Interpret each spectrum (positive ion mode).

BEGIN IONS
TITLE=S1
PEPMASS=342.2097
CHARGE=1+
85.1012 146 C6H13+
113.0960 90 C7H13O+
115.0450 69
170.0997 758 C9H16NS+
170.1538 481 C10H20NO+
198.0944 68 C10H16NOS+
212.1471 59 C12H22NS+
230.1209 607 C11H20NO2S+
282.1881 999 C16H28NOS+ loss of C2H4O2
283.1358 89 C15H23O3S+ loss of C3H9N
301.1107 53
310.1822 154 C17H28NO2S+ loss of CH4O
324.1988 85 C18H30NO2S+ loss of H2O
342.2093 389 C18H32NO3S+ (precursor)
END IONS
C18H32NO3S+; most likely C18H31NO3S as [M+H]+. No structure assigned. Confidence 0.86. tR 278 s.

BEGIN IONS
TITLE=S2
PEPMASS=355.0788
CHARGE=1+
100.0216 60 C4H6NS+
116.0707 41 C5H10NO2+
126.0370 45 C6H8NS+
153.0910 53 C9H13O2+
158.0632 68 C7H12NOS+
160.0426 990 C6H10NO2S+
178.0320 121 C9H8NOS+
186.0582 999 C8H12NO2S+
190.0322 125 C10H8NOS+
196.0425 80 C9H10NO2S+
202.0534 41 C8H12NO3S+
206.0270 596 C10H8NO2S+
219.0590 150 C11H11N2OS+
220.0665 71
277.1793 120
281.1534 97
305.1741 77
337.0668 184 C15H17N2O3S2+ loss of H2O
355.0788 583 C15H19N2O4S2+ (precursor)
END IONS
C15H19N2O4S2+; most likely C15H18N2O4S2 as [M+H]+. No structure assigned. Likely class: Carboxylic acids and derivatives. Confidence 0.93. tR 275 s.

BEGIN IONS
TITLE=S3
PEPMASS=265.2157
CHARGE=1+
79.0543 60 C6H7+
81.0699 74 C6H9+
83.0492 34 C5H7O+
83.0856 44 C6H11+
85.1012 44 C6H13+
93.0699 70 C7H9+
95.0852 59 C7H11+
97.0284 158 C5H5O2+
97.0649 69 C6H9O+
105.0697 34 C8H9+
107.0488 19 C7H7O+
107.0854 89 C8H11+
111.0440 68 C6H7O2+
111.0801 19 C7H11O+
121.1009 42 C9H13+
123.1167 33 C9H15+
125.0594 47 C7H9O2+
125.0960 22 C8H13O+
131.0854 59 C10H11+
135.1170 20 C10H15+
139.1113 34 C9H15O+
149.0239 62
149.0960 48 C10H13O+
153.0909 167 C9H13O2+
155.1063 55 C9H15O2+
167.1065 463 C10H15O2+ loss of C7H14
181.1218 110 C11H17O2+ loss of C6H12
185.1169 231
195.1380 126 C12H19O2+ loss of C5H10
237.1851 136 C15H25O2+ loss of C2H4
247.1679 41
265.2155 999 C17H29O2+ (precursor)
END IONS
The ion is C17H29O2+. Confidence 0.98. tR 294 s.

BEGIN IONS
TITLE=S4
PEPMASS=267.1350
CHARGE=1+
79.0543 43 C6H7+
81.0698 54 C6H9+
85.0646 39 C5H9O+
85.9682 36
93.0700 65 C7H9+
95.0856 92 C7H11+
97.1010 150 C7H13+
101.0232 199
107.0860 70 C8H11+
109.1010 219 C8H13+
119.0856 100 C9H11+
133.1015 86 C10H13+
137.0955 70 C9H13O+
141.0919 55
147.0806 43 C10H11O+
147.1165 93 C11H15+
151.1115 85 C10H15O+
165.0916 76 C10H13O2+
193.1221 62 C12H17O2+ loss of C4H3Na
197.1173 63
249.1846 183
267.1348 999 C16H20NaO2+ (precursor)
END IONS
The ion is C16H20NaO2+. This ion alone may not settle the call. Confidence 0.95. tR 291 s.

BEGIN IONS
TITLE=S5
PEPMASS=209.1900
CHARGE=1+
81.0700 45 C6H9+
83.0491 27 C5H7O+
83.0856 147 C6H11+
84.9597 29
85.0648 32 C5H9O+
85.1012 115 C6H13+
93.0698 49 C7H9+
95.0855 288 C7H11+
97.0648 52 C6H9O+
97.1011 30 C7H13+
107.0855 162 C8H11+
109.1011 159 C8H13+
111.0804 78 C7H11O+ loss of C7H14
111.1166 22 C8H15+ loss of C6H10O
121.1011 90 C9H13+ loss of C5H12O
123.1168 38 C9H15+ loss of C5H10O
125.0960 300 C8H13O+ loss of C6H12
135.1167 263 C10H15+ loss of C4H10O
139.1117 32 C9H15O+ loss of C5H10
149.1324 27 C11H17+ loss of C3H8O
151.1480 41 C11H19+ loss of C3H6O
153.0922 22
153.1273 501 C10H17O+ loss of C4H8
167.1431 87 C11H19O+ loss of C3H6
191.1793 62 C14H23+ loss of H2O
209.1899 999 C14H25O+ (precursor)
END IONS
The ion is C14H25O+. Confidence 1.00. tR 277 s.
Candidates for C14H26O2 [M+H-H2O]+, with the chance of each: 2,4,7,9-Tetramethyl-5-decyne-4,7-diol, CC(C)CC(C)(O)C#CC(C)(O)CC(C)C, p=30% | other, p=70%

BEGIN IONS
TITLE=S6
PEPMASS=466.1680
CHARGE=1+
137.0054 98 C7H5OS+
141.0695 71 C11H9+
155.0853 45 C12H11+
166.0775 75
178.0317 52 C9H8NOS+
179.0852 82 C14H11+
181.1009 999 C14H13+
195.1165 154 C15H15+
206.0268 305 C10H8NO2S+
207.0347 58
208.0424 179 C10H10NO2S+
241.1219 47 C16H17O2+
448.1568 115 C26H26NO4S+ loss of H2O
466.1679 136 C26H28NO5S+ (precursor)
END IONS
Formula only (level 4): ion C26H28NO5S+; adduct uncertain. tR 293 s.

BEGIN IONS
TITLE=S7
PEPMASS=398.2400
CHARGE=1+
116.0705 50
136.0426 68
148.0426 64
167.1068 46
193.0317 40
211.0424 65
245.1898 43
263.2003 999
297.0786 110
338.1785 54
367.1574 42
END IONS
Unassigned. tR 272 s.

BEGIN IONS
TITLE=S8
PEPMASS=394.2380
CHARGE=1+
130.0651 999 C9H8N+
376.2270 511 C25H30NO2+ loss of H2O
394.2377 421 C25H32NO3+ (precursor)
END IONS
C25H32NO3+; most likely C25H31NO3 as [M+H]+. No structure assigned. Confidence 0.95. tR 276 s.

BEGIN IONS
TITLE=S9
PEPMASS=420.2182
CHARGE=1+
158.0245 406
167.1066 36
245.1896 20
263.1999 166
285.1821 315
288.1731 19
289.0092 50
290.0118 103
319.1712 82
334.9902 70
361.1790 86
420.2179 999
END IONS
No annotation. tR 271 s.

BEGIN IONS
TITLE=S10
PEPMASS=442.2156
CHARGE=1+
270.0691 595 C14H12N3OS+
340.1476 554 C19H22N3OS+
396.2103 332 C23H30N3OS+ loss of CH2O2
424.2050 999 C24H30N3O2S+ loss of H2O
425.1966 42
442.2154 890 C24H32N3O3S+ (precursor)
END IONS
C24H32N3O3S+; most likely C24H31N3O3S as [M+H]+. No structure assigned. Confidence 0.72. tR 282 s.
Candidates for C24H31N3O3S [M+H]+, with the chance of each: Cc1nc(C(=O)Nc2cc3sc(C4CCC(C(C)C)CC4)nc3cc2C(C)(C)O)co1, p=17% | O=C(C1CCOCC1)N1CCC(O)(c2csc(CN3CCc4ccccc4C3)n2)CC1, p=5% | other, p=78%

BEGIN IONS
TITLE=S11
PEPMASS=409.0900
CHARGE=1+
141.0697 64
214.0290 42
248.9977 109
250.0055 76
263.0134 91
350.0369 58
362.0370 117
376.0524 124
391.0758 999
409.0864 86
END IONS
Not annotated. tR 289 s.

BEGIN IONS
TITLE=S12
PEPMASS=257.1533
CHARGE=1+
141.0696 75 C11H9+
155.0853 87 C12H11+
169.1011 61 C13H13+ loss of C4H8O2
183.1167 123 C14H15+ loss of C3H6O2
197.0956 67 C14H13O+ loss of C3H8O
197.1323 137 C15H17+ loss of C2H4O2
199.1114 999 C14H15O+ loss of C3H6O
207.1167 85 C16H15+ loss of CH6O2
225.1272 252 C16H17O+ loss of CH4O
239.1416 42
257.1528 80 C17H21O2+ (precursor)
END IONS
The ion is C17H21O2+. Confidence 0.99. tR 286 s.

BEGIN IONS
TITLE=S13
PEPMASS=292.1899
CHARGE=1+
197.0959 42 C14H13O+ loss of C3H13NO2
197.1322 116 C15H17+ loss of C2H9NO3
199.1114 999 C14H15O+ loss of C3H11NO2
239.1428 116 C17H19O+ loss of 2 H2O + NH3
257.1532 566 C17H21O2+ loss of H2O + NH3
275.1636 71 C17H23O3+ loss of NH3
END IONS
C17H26NO3+; most likely C17H22O3 as [M+NH4]+. No structure assigned. Confidence 0.99. tR 287 s.

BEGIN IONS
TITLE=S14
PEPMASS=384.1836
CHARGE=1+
88.0214 63 C3H6NS+
102.0548 422 C4H8NO2+
134.0267 366 C4H8NO2S+
136.0426 86 C4H10NO2S+
153.0366 165 C8H9OS+
153.0903 47 C9H13O2+
165.0374 64 C9H9OS+
165.0538 41 C9H9O3+
177.0542 98 C10H9O3+
178.0620 35
179.0697 80 C10H11O3+
181.0851 43 C10H13O3+
193.0314 426 C10H9O2S+
211.0422 459 C10H11O3S+
237.0577 122 C12H13O3S+
249.1484 61 C15H21O3+
249.1839 37 C16H25O2+
251.1633 65 C15H23O3+
262.1425 39
263.1091 143 C15H19O2S+
281.1207 67 C15H21O3S+
283.0628 877 C13H15O5S+
295.1345 40
307.1354 62 C17H23O3S+ loss of C2H7NO2
320.1668 45 C18H26NO2S+ loss of CH2O2 + H2O
338.1779 439 C18H28NO3S+ loss of CH2O2
353.1418 260 C18H25O5S+ loss of CH5N
384.1826 999 C19H30NO5S+ (precursor)
END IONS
Best ion formula, uncertain: C19H30NO5S+. Confidence 0.65. tR 290 s.

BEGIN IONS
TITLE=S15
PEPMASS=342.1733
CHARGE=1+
85.1012 158 C6H13+
113.0959 139 C7H13O+
130.0683 312 C6H12NS+
156.0840 233 C8H14NS+
174.9896 67
201.0811 90
202.0892 999 C9H16NO2S+
213.0450 65
241.0757 62
282.1146 116 C14H20NO3S+ loss of C3H8O
296.1665 57
301.0735 64
301.1106 50
324.1258 63
324.1616 351 C17H26NO3S+ loss of H2O
342.1730 65 C17H28NO4S+ (precursor)
END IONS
Best ion formula, uncertain: C17H28NO4S+. Confidence 0.73. tR 290 s.

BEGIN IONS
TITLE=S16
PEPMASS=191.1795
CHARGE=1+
83.0856 138 C6H11+
91.0542 71 C7H7+
93.0699 156 C7H9+ loss of C7H14
95.0855 50 C7H11+ loss of C7H12
105.0699 59 C8H9+ loss of C6H14
107.0855 306 C8H11+ loss of C6H12
109.1011 54 C8H13+ loss of C6H10
119.0855 144 C9H11+ loss of C5H12
121.1011 301 C9H13+ loss of C5H10
135.1167 999 C10H15+ loss of C4H8
149.1324 113 C11H17+ loss of C3H6
191.1793 300 C14H23+ (precursor)
END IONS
The ion is C14H23+. Confidence 1.00. tR 278 s.

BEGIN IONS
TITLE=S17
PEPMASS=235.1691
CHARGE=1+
79.0542 45 C6H7+
81.0335 63 C5H5O+
81.0699 154 C6H9+
83.0856 693 C6H11+
91.0541 54 C7H7+
93.0697 199 C7H9+
95.0488 69 C6H7O+
95.0854 305 C7H11+
105.0698 116 C8H9+
107.0853 58 C8H11+
109.1008 80 C8H13+
111.0803 427 C7H11O+
119.0856 68 C9H11+
121.1009 52 C9H13+
123.0803 739 C8H11O+
125.0959 150 C8H13O+
133.0645 49 C9H9O+
133.1008 108 C10H13+
135.0801 96 C9H11O+
137.0954 78 C9H13O+ loss of C6H10O
147.1169 74 C11H15+ loss of C4H8O2
151.0752 524 C9H11O2+ loss of C6H12
157.1009 51 C12H13+ loss of C3H10O2
161.0962 52 C11H13O+ loss of C4H10O
165.0907 62 C10H13O2+ loss of C5H10
169.0857 219
175.1116 44 C12H15O+ loss of C3H8O
179.1062 46 C11H15O2+ loss of C4H8
189.1637 126 C14H21+ loss of CH2O2
193.1582 76 C13H21O+ loss of C2H2O
207.1741 999 C14H23O+ loss of CO
217.1589 60 C15H21O+ loss of H2O
222.0220 42
235.1689 707 C15H23O2+ (precursor)
END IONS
The ion is C15H23O2+. Confidence 1.00. tR 285 s.

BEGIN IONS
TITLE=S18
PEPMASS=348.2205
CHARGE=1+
79.0544 79 C6H7+
81.0700 222 C6H9+
83.0856 322 C6H11+
85.1012 74 C6H13+
87.0264 79 C4H7S+
93.0698 114 C7H9+
95.0855 295 C7H11+
97.0649 145 C6H9O+
97.1012 308 C7H13+
99.0805 74 C6H11O+
107.0856 209 C8H11+
109.1011 325 C8H13+
111.0551 90
111.0804 110 C7H11O+
111.1171 173 C8H15+
115.0753 83 C6H11O2+
121.1012 350 C9H13+
123.1167 99 C9H15+
125.0961 221 C8H13O+
129.0909 70 C7H13O2+
135.1167 462 C10H15+
139.1116 229 C9H15O+
149.1322 200 C11H17+
153.1270 153 C10H17O+
191.1792 915 C14H23+
199.1512 430 C12H23S+
209.1898 999 C14H25O+
227.2008 303 C14H27O2+
238.2166 85 C15H28NO+
302.2152 95 C16H32NO2S+ loss of CH2O2
330.2078 43
331.1935 679 C17H31O4S+ loss of NH3
348.2195 142 C17H34NO4S+ (precursor)
END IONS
The ion is C17H34NO4S+. Confidence 0.99. tR 271 s.

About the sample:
Species: Pseudomonas
Instrument: Q Exactive
Study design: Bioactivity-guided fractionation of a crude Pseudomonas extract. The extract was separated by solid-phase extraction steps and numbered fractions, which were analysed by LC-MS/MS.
Fraction: 16
Dataset: Fractions Pseudomonas
Tags: Bioactivity guided fractionation
Accession: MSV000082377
